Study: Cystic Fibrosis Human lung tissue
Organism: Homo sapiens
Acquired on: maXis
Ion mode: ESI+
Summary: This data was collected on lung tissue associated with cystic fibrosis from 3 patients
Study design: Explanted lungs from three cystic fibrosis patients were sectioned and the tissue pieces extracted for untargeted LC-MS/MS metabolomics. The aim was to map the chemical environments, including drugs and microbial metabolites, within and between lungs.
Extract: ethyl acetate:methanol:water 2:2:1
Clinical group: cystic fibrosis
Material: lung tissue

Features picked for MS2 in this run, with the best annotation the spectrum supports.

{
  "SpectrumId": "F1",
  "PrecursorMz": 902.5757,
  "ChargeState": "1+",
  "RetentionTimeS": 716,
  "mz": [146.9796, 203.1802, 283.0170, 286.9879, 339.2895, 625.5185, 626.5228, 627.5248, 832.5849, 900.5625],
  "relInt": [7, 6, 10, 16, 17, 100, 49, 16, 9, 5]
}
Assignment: Assigned ions: 339.2895 C21H39O3+, 203.1802 C15H23+. Ion formula C47H85NO13P+; adduct and structure open. Class: Glycerophospholipids. (p = 0.97)

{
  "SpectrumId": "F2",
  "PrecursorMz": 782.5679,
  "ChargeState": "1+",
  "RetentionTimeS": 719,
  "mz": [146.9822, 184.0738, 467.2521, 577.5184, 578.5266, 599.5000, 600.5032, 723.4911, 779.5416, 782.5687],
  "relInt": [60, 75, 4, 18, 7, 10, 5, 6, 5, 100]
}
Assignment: Main product ions: 723.4911 C39H73NaO8P+, 467.2521 C23H41NaO6P+. Ion formula C42H82NNaO8P+; adduct and structure open. Class: Glycerophospholipids. (p = 0.97)

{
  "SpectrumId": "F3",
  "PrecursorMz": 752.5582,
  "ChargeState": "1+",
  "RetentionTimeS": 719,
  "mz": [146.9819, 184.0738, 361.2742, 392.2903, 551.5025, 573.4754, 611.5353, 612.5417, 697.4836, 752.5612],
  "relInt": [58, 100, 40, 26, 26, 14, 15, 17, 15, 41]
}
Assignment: Main product ions: 392.2903 C20H43NO4P+, 361.2742 C23H37O3+. Ion formula C43H79NO7P+; adduct and structure open. Class: Glycerophospholipids. (p = 0.93)

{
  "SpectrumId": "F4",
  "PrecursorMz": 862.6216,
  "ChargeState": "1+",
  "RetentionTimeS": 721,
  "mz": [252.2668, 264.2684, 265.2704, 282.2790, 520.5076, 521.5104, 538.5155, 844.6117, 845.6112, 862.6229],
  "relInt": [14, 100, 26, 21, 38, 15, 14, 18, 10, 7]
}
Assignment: Assigned ions: 520.5076 C34H66NO2+, 264.2684 C18H34N+. Hex2Cer 18:1;O2/16:0, C46H87NO13, [M+H]+ (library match). Compound class: dihexosylceramide.

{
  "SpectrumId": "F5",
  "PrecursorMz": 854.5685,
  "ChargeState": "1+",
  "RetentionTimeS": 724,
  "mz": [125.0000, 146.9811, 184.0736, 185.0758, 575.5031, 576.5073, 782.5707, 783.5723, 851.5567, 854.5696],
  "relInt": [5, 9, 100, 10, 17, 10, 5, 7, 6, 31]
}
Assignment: Assigned ions: 576.5073 C33H71NO4P+, 575.5031 C37H67O4+. Lipid PC 42:10 (C50H80NO8P, [M+H]+); chains and positions are not fixed. (p = 0.93)

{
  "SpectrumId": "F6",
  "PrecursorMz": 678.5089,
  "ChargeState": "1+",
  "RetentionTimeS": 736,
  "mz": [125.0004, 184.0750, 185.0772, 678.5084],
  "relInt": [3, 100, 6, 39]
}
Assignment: C36H73NO8P+; most likely C36H72NO8P as [M+H]+. No structure assigned. Class: Glycerophospholipids. (p = 1.00)

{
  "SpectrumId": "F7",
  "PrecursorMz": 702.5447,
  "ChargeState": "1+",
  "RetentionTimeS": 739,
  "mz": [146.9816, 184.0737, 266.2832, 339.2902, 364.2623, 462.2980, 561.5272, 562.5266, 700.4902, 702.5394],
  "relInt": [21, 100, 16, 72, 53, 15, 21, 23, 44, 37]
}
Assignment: Ion formula C39H77NO7P+; adduct and structure open. Class: Glycerophospholipids. (p = 0.99)

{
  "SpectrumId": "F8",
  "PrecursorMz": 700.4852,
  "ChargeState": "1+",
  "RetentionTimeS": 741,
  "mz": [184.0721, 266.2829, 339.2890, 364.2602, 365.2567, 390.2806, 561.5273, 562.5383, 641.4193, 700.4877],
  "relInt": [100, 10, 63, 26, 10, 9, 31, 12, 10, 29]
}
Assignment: C38H71NO8P+; most likely C38H70NO8P as [M+H]+. No structure assigned. Class: Glycerophospholipids. (p = 0.92)

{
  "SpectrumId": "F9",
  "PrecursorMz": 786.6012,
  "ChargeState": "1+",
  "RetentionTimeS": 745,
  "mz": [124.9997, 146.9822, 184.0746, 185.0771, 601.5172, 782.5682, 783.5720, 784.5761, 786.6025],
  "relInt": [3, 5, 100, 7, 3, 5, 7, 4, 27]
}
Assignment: Ion formula C44H85NO8P+; adduct and structure open. Class: Glycerophospholipids. (p = 1.00)

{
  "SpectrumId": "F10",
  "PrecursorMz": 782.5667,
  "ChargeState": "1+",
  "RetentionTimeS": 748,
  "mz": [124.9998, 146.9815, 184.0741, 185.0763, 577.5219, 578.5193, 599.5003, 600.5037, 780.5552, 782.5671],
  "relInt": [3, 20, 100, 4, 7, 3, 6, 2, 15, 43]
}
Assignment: C42H82NO8P, seen as [M+Na]+: PC 34:1. Compound class: phosphatidylcholine.

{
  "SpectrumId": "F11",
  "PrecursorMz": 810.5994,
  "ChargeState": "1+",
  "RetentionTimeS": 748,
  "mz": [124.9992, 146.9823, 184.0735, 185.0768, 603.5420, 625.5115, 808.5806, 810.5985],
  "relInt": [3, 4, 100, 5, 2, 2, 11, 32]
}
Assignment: C46H85NO8P+; most likely C46H84NO8P as [M+H]+. No structure assigned. Class: Glycerophospholipids. (p = 0.94)

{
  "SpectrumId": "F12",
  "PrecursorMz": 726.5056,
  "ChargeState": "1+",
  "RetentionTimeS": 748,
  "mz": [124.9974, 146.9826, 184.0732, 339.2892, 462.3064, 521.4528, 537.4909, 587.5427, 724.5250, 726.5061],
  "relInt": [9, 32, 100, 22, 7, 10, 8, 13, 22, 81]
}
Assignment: Ion formula C38H74NNaO8P+; adduct and structure open. Class: Glycerophospholipids. (p = 0.93)

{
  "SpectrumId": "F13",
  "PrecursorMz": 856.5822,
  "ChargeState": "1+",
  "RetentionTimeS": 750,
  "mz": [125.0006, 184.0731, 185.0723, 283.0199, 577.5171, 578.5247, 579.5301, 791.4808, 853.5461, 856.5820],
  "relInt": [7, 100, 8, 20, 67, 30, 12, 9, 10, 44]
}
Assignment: C50H83NO8P+; most likely C50H82NO8P as [M+H]+. No structure assigned. Class: Glycerophospholipids. (p = 0.94)

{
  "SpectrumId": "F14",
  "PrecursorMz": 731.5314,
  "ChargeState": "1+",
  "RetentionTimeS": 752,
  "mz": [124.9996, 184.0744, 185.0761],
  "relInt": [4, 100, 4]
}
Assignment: Best ion formula, uncertain: C39H76N2O8P+.

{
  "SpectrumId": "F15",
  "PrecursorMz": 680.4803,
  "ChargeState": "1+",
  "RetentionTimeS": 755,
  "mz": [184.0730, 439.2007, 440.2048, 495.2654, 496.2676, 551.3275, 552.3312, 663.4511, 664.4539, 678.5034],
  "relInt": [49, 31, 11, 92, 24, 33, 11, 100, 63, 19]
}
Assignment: Fragments: 664.4539 C41H63NO4P+, 663.4511 C42H64O4P+, 551.3275 C34H48O4P+, 495.2654 C30H40O4P+, 439.2007 C26H32O4P+. Ion formula C42H67NO4P+; adduct and structure open. Class: Organic phosphoric acids and derivatives. (p = 0.94)

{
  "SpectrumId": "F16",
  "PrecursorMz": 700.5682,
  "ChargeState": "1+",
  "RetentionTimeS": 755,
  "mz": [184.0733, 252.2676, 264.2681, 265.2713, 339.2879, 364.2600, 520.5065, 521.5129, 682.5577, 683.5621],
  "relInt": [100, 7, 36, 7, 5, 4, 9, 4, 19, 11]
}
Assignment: Head-group and chain ions give hexosylceramide: HexCer 18:1;O2/16:0, C40H77NO8, [M+H]+.

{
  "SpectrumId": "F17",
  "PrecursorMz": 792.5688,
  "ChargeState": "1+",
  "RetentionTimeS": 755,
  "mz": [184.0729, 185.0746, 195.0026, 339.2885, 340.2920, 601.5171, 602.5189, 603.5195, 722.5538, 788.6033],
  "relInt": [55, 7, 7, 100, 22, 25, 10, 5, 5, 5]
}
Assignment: Ion formula C42H83NO10P+; adduct and structure open. Class: Glycerophospholipids. (p = 0.92)

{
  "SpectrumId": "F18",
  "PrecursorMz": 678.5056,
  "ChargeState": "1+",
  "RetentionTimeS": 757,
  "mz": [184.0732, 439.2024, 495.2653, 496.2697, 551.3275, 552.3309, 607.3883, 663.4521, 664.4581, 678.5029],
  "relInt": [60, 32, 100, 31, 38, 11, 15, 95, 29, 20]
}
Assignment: PC 28:0, C36H72NO8P, [M+H]+; phosphatidylcholine by its class-specific fragments.

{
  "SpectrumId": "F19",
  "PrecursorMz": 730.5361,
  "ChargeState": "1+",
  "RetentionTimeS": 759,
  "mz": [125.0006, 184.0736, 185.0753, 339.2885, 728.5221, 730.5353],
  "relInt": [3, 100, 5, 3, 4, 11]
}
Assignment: phosphatidylcholine; PC 32:2; C40H76NO8P; [M+H]+.

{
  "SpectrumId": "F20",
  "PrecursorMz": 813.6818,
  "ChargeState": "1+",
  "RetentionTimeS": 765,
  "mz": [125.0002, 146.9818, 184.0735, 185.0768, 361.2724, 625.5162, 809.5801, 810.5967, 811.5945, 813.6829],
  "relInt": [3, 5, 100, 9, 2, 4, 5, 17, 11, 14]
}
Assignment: C47H94N2O6P+; most likely C47H93N2O6P as [M+H]+. No structure assigned. Class: Sphingolipids. (p = 0.93)

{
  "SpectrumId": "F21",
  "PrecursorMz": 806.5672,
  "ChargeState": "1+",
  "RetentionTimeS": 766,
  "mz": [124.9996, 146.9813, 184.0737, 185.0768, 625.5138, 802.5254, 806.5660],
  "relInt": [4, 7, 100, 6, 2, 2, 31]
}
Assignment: C46H81NO8P+; most likely C46H80NO8P as [M+H]+. No structure assigned. Class: Glycerophospholipids. (p = 0.92)

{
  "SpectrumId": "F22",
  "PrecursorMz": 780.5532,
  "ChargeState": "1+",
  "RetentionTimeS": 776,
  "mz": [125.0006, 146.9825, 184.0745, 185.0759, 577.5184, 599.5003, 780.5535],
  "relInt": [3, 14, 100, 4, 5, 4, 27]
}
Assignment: Lipid PC 36:5 (C44H78NO8P, [M+H]+); chains and positions are not fixed. (p = 0.98)

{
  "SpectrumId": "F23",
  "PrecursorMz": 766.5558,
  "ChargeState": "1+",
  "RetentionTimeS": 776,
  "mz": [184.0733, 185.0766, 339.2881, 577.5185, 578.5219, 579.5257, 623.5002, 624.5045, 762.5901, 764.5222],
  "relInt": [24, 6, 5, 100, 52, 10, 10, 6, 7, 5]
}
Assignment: Fragments are those of a phosphatidylglycerol (or its isomer BMP). Mass fits PG 34:1, C40H77O10P, as [M+NH4]+.

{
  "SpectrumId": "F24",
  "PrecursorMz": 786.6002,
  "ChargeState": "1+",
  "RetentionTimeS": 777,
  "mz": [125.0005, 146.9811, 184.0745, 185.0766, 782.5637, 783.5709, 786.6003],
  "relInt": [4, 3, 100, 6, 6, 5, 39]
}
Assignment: Ion formula C44H85NO8P+; adduct and structure open. Class: Glycerophospholipids. (p = 1.00)

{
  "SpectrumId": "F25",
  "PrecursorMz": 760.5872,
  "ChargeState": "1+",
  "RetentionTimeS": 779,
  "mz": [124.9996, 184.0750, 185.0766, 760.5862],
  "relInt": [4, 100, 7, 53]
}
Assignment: C42H83NO8P+; most likely C42H82NO8P as [M+H]+. No structure assigned. Class: Glycerophospholipids. (p = 0.96)

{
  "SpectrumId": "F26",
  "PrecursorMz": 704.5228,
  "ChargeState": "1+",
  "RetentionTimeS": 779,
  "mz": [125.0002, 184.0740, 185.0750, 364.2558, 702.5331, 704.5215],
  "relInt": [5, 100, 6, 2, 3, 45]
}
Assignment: [M+H]+ of PC 30:1, C38H74NO8P (rule-based lipid annotation). Sum composition; the individual chains are not resolved.

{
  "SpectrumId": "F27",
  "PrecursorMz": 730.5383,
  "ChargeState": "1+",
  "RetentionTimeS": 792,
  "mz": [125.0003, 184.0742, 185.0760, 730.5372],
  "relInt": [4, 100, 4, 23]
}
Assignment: PC 32:2, C40H76NO8P, [M+H]+; phosphatidylcholine by its class-specific fragments.

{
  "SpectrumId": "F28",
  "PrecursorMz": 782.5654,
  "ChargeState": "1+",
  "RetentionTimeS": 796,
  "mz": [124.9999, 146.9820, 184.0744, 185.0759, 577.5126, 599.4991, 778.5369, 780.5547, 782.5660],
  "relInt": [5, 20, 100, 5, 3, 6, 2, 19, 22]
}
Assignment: C42H82NO8P, seen as [M+Na]+: PC 34:1. (phosphatidylcholine)

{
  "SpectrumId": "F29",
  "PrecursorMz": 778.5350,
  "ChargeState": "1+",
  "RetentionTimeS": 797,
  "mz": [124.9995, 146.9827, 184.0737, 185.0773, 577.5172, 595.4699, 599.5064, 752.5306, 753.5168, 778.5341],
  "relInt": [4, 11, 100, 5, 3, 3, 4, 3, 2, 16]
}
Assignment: Lipid PC 36:6 (C44H76NO8P, [M+H]+); chains and positions are not fixed. (p = 0.95)

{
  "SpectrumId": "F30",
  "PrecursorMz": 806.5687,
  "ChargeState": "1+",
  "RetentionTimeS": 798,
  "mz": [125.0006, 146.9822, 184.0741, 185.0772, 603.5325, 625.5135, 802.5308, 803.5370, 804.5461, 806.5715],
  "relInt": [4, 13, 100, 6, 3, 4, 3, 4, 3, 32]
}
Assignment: C46H81NO8P+; most likely C46H80NO8P as [M+H]+. No structure assigned. Class: Glycerophospholipids. (p = 0.90)
